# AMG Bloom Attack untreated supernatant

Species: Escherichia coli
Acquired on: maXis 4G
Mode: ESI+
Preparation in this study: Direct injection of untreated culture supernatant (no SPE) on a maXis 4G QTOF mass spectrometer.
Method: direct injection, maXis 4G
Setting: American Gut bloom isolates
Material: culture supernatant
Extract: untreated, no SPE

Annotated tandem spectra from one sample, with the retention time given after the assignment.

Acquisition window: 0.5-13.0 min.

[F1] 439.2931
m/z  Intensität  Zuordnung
86.097  62  C5H12N+
98.059  5
110.074  3
116.071  33  C5H10NO2+
117.073  3
120.081  9  C8H10N+
126.057  4
126.092  8  C7H12NO+
127.089  5
136.077  4
154.088  11
155.082  4  C7H11N2O2+
159.095  4
166.087  7  C9H12NO2+
183.151  59  C10H19N2O+
184.153  5
185.167  9
207.115  3
209.130  5  C11H17N2O2+
211.146  100  C11H19N2O2+
212.149  11
213.158  11
215.139  4
229.156  61  C11H21N2O3+
230.159  7
255.172  3
287.144  3
296.235  4  C16H30N3O2+
310.215  7  C16H28N3O3+
324.231  60
325.234  10
326.208  45  C16H28N3O4+
327.210  8
328.228  4
342.238  6  C17H32N3O4+ loss of C5H7NO
439.292  92  precursor
Which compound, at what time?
C22H39N4O5+; most likely C22H38N4O5 as [M+H]+. No structure assigned. It comes off at 2.7 min.
Chance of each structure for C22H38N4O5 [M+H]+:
  CC(C)CC(N)C(=O)N1CCCC1C(=O)NC(CC(C)C)C(=O)N1CCCC1C(=O)O (in silico), p=7%
  CCC(C)C(N)C(=O)N1CCCC1C(=O)NC(CC(C)C)C(=O)N1CCCC1C(=O)O (in silico), p=4%
  CCC(C)C(NC(=O)C1CCCN1C(=O)C(N)CC(C)C)C(=O)N1CCCC1C(=O)O (in silico), p=3%
  something else, p=86%

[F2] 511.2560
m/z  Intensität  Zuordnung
130.066  46  C9H8N+
131.069  5
158.062  2
217.136  3
227.119  93  C14H15N2O+
228.122  16
229.157  19  C11H21N2O3+
230.159  6
245.112  2
255.113  100  C15H15N2O2+
256.118  18
283.109  44  C16H15N2O3+
284.114  7
380.159  7  C21H22N3O4+
What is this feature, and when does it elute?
C27H35N4O6+; most likely C27H34N4O6 as [M+H]+. No structure assigned. It comes off at 3.0 min.

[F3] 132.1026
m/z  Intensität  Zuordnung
86.097  100  C5H12N+ loss of CH2O2
110.070  6
111.019  10
113.955  9
114.055  6
122.004  7
124.086  5
128.931  6
132.102  42  precursor
Identity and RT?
C6H14NO2+; most likely C6H13NO2 as [M+H]+. No structure assigned. Likely class: Carboxylic acids and derivatives. It comes off at 4.8 min.
Chance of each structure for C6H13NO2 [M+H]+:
  Isoleucine, CCC(C)C(N)C(=O)O, p=21%
  Leucine, CC(C)CC(N)C(=O)O, p=6%
  something else, p=73%

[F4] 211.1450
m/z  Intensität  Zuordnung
82.022  1
84.044  1  C4H6NO+
86.058  1
86.097  16  C5H12N+
97.991  1
98.062  2
99.073  1
112.035  1
113.064  1
113.095  1
114.089  2
138.126  1
140.052  1
141.152  1
144.000  1
154.079  2
155.163  1
166.131  1
168.078  1
168.113  1
168.950  1
169.135  1  C9H17N2O+ loss of C2H2O
169.988  2
170.921  1
170.986  1
175.033  1
183.151  9  C10H19N2O+ loss of CO
184.154  2
185.016  1
185.118  1
186.960  1
187.080  1
187.961  1
192.176  1
194.115  1
211.145  100  precursor
What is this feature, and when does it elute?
The ion is C11H19N2O2+. Likely class: Carboxylic acids and derivatives. It comes off at 4.6 min.

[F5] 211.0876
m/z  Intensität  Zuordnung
86.098  2
98.059  1
115.053  1
138.124  1
140.050  2
142.062  1
155.156  1
166.067  2  C12H8N+ loss of CH3NO
167.061  2  C11H7N2+ loss of C2H4O
168.067  1
169.077  20  C11H9N2+ loss of C2H2O
170.081  2
183.053  1
183.149  1
184.050  1
185.070  1  C11H9N2O+ loss of C2H2
192.070  4
193.077  12  C13H9N2+ loss of H2O
194.081  1
211.088  100  precursor
Annotation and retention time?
[M+H]+ of C13H10N2O. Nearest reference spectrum 1-acetyl beta carboline, CC(=O)c1nccc2c1[nH]c1ccccc12; the fit is partial, so an isomer is as likely. It comes off at 3.4 min.

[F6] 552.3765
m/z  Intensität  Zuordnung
86.097  18  C5H12N+
98.061  4  C5H8NO+
116.074  5
120.082  5  C8H10N+
126.058  5
136.075  5
151.050  2
155.083  3
177.066  3
183.151  31  C10H19N2O+
184.155  3
194.091  2
200.139  2
211.145  35  C11H19N2O2+
212.148  6
217.139  2
229.156  100  C11H21N2O3+
230.120  7
230.160  12
231.107  2
235.147  3
244.130  4  C10H18N3O4+
245.118  2
306.213  2
322.178  2
324.229  25  C17H30N3O3+
325.199  2
325.234  5
326.215  3
342.239  12  C17H32N3O4+
360.195  4
421.283  3
439.292  9  C22H39N4O5+
440.299  3
550.768  2
552.377  84  precursor
Which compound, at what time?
C28H50N5O6+; most likely C28H49N5O6 as [M+H]+. No structure assigned. It comes off at 2.8 min.
Chance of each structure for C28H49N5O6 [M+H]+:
  CCC(C)C(N)C(=O)N1CCCC1C(=O)NC(C(=O)N1CCCC1C(=O)NC(C(=O)O)C(C)CC)C(C)CC (in silico), p=10%
  CC(C)CC(N)C(=O)N1CCCC1C(=O)NC(CC(C)C)C(=O)N1CCCC1C(=O)NC(CC(C)C)C(=O)O, p=4%
  something else, p=86%

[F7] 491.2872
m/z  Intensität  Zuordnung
119.050  2
120.081  4  C8H10N+
136.076  27  C8H10NO+
137.080  2
183.148  3
217.134  2
229.156  100  C11H21N2O3+
230.159  13
235.145  10  C13H19N2O2+
245.130  3
263.141  6  C14H19N2O3+
344.183  6  C15H26N3O6+
351.203  3
374.170  2
What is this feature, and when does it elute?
C25H39N4O6+; most likely C25H38N4O6 as [M+H]+. No structure assigned. Likely class: Carboxylic acids and derivatives. It comes off at 2.6 min.
Chance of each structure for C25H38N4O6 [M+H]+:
  tyrosyl-l-valyl-l-prolyl-l-leucine, CC(C)CC(NC(=O)C1CCCN1C(=O)C(NC(=O)C(N)Cc1ccc(O)cc1)C(C)C)C(=O)O, p=46%
  CCC(C)C(NC(=O)C1CCCN1C(=O)C(NC(=O)C(N)Cc1ccc(O)cc1)C(C)C)C(=O)O (in silico), p=9%
  something else, p=45%

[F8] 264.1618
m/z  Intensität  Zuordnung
99.081  4  C6H11O+ from *C(=O)CCCCC
111.084  4
120.081  100  C8H10N+ phenylalanine immonium
121.088  10  C8H11N+•
145.990  4
148.117  4
149.065  7
153.071  4
158.933  3
163.067  4
166.087  83  C9H12NO2+ from *NC(Cc1ccccc1)C(=O)O
167.092  8
192.069  4
207.130  5
213.163  3
219.158  4
223.055  3
233.088  4
241.911  4
244.127  3
256.042  3
Annotation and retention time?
Neutral formula C15H21NO3 ([M+H]+); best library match Phe-C6:0, SMILES CCCCCC(=O)NC(Cc1ccccc1)C(=O)O. It comes off at 3.3 min.

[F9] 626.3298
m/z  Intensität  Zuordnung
116.053  3
116.070  13
117.075  4
160.049  18
178.062  46  C8H8N3O2+
179.063  3
183.151  44
184.155  8
188.047  18  C9H6N3O2+
206.056  40  C9H8N3O3+
207.061  7
211.146  51  C11H19N2O2+
212.149  10
212.916  5
227.924  3
229.156  10  C11H21N2O3+
230.163  3
245.936  3
246.924  5
273.136  100  C14H17N4O2+
274.137  16
301.130  58
302.138  9
326.208  79
327.213  17
331.957  3
393.966  4
398.183  79  C20H24N5O4+
399.187  19
414.984  4
484.289  4
511.264  15
512.275  7  C28H38N3O6+
541.014  5
623.033  63
624.031  12
Identity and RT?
C31H44N7O7+; most likely C31H43N7O7 as [M+H]+. No structure assigned. Likely class: Carboxylic acids and derivatives. It comes off at 3.1 min.

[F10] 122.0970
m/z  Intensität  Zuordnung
79.038  2
79.054  4  C6H7+ loss of C2H5N
79.072  4
83.060  3
87.042  3
98.027  3
103.047  2
105.070  100  C8H9+ loss of NH3
106.072  7
111.037  2
122.097  24  precursor
Annotation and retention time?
The ion is C8H12N+. Likely class: Benzene and substituted derivatives. It comes off at 4.5 min.

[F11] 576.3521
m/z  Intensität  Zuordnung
83.061  2
86.097  8  C5H12N+
95.060  2
110.072  52  C5H8N3+
111.076  4
116.071  14  C5H10NO2+
120.081  6  C8H10N+
130.051  2
136.077  2
138.067  5  C6H8N3O+
147.077  4  C5H11N2O3+
178.136  42
179.138  4
183.150  36  C10H19N2O+
184.154  5
206.131  5
211.145  32  C11H19N2O2+
212.149  3
219.114  2
223.157  52
224.159  7
229.156  15  C11H21N2O3+
244.132  25  C11H14N7+
245.119  3  C15H17O3+
251.152  63  C12H19N4O2+
252.154  7
326.210  66
327.214  11
330.198  2
357.215  2
433.293  2
439.292  5  C22H39N4O5+
461.289  24
462.292  7
489.237  2
576.352  100  precursor
Annotation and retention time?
C28H46N7O6+; most likely C28H45N7O6 as [M+H]+. No structure assigned. Likely class: Polypeptides. It comes off at 2.5 min.
Chance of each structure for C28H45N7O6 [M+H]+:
  CC(C)CC(NC(=O)C1CCCN1C(=O)C(CC(C)C)NC(=O)C(N)Cc1cnc[nH]1)C(=O)N1CCCC1C(=O)O, p=13%
  CCC(C)C(NC(=O)C1CCCN1C(=O)C(NC(=O)C(N)Cc1cnc[nH]1)C(C)CC)C(=O)N1CCCC1C(=O)O (in silico), p=4%
  CCC(C)C(NC(=O)C(N)Cc1cnc[nH]1)C(=O)N1CCCC1C(=O)NC(CC(C)C)C(=O)N1CCCC1C(=O)O (in silico), p=3%
  something else, p=80%

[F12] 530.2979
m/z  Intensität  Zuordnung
86.098  2
120.081  7  C8H10N+
127.087  22  C6H11N2O+
155.082  22  C7H11N2O2+
156.085  2
229.156  100  C11H21N2O3+
230.160  12
274.156  3
284.139  3
302.151  11  C16H20N3O3+
376.223  9
399.203  3
530.299  17  precursor
Annotation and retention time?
C27H40N5O6+; most likely C27H39N5O6 as [M+H]+. No structure assigned. Likely class: Polypeptides. It comes off at 2.7 min.
Chance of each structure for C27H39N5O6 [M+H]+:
  CCC(C)C(NC(=O)C1CCCN1C(=O)C(Cc1ccccc1)NC(=O)C1CCCN1C(=O)CN)C(=O)O, p=49%
  CC(C)CC(NC(=O)C1CCCN1C(=O)C(Cc1ccccc1)NC(=O)C1CCCN1C(=O)CN)C(=O)O, p=21%
  something else, p=30%
